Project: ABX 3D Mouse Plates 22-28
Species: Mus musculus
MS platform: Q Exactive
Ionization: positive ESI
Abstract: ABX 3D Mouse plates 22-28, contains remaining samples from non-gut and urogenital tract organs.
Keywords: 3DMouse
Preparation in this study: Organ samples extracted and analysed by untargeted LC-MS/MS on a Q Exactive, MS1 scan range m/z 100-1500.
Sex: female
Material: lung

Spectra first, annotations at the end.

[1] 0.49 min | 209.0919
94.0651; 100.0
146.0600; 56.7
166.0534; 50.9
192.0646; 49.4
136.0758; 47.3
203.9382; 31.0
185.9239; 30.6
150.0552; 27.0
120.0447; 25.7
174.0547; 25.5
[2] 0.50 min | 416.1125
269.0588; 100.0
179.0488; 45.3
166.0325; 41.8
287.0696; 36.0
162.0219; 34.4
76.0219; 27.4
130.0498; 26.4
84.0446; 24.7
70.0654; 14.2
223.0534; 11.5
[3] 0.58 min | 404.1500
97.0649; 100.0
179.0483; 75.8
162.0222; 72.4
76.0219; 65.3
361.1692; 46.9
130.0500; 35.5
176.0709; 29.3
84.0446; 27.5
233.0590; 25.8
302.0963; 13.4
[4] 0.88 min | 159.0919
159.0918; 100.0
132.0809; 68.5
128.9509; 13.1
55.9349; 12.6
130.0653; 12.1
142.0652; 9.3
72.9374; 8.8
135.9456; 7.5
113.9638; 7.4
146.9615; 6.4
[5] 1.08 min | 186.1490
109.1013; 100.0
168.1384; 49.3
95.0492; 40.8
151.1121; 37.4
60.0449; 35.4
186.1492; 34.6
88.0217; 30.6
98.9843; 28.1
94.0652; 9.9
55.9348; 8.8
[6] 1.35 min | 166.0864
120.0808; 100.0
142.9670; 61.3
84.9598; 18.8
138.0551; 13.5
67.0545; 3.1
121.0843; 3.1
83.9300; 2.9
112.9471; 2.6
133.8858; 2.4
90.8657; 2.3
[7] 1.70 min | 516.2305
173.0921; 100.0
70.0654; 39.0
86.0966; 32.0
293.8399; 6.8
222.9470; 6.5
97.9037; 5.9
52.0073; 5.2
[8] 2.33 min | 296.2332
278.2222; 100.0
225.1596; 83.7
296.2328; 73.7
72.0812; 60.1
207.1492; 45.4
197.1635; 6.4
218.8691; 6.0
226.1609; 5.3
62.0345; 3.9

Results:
1 (209.0919): C10H12N2O3, seen as [M+H]+; assigned to Kynurenine, Nc1ccccc1C(=O)CC(N)C(=O)O. Likely class: Organooxygen compounds.
Candidates for C10H12N2O3 [M+H]+, with the chance of each: Kynurenine, Nc1ccccc1C(=O)CC(N)C(=O)O, p=95%; not listed, p=5%
2 (416.1125): Likely formula C16H21N3O8S ([M+H]+, ion C16H22N3O8S+). Likely class: Carboxylic acids and derivatives.
3 (404.1500): Likely formula C16H25N3O7S ([M+H]+, ion C16H26N3O7S+). Likely class: Carboxylic acids and derivatives.
4 (159.0919): Assigned ions: 142.0652 C10H8N+, 132.0809 C9H10N+, 130.0653 C9H8N+. The ion is C10H11N2+. Estimated probability 0.96.
5 (186.1490): The ion is C10H20NO2+.
6 (166.0864): Fragments: 138.0551 C7H8NO2+, 120.0808 C8H10N+. Likely formula C9H11NO2 ([M+H]+, ion C9H12NO2+). Estimated probability 0.93.
7 (516.2305): Likely formula C21H33N5O10 ([M+H]+, ion C21H34N5O10+). Likely class: Polypeptides.
8 (296.2332): Ion formula probably C16H30N3O2+.
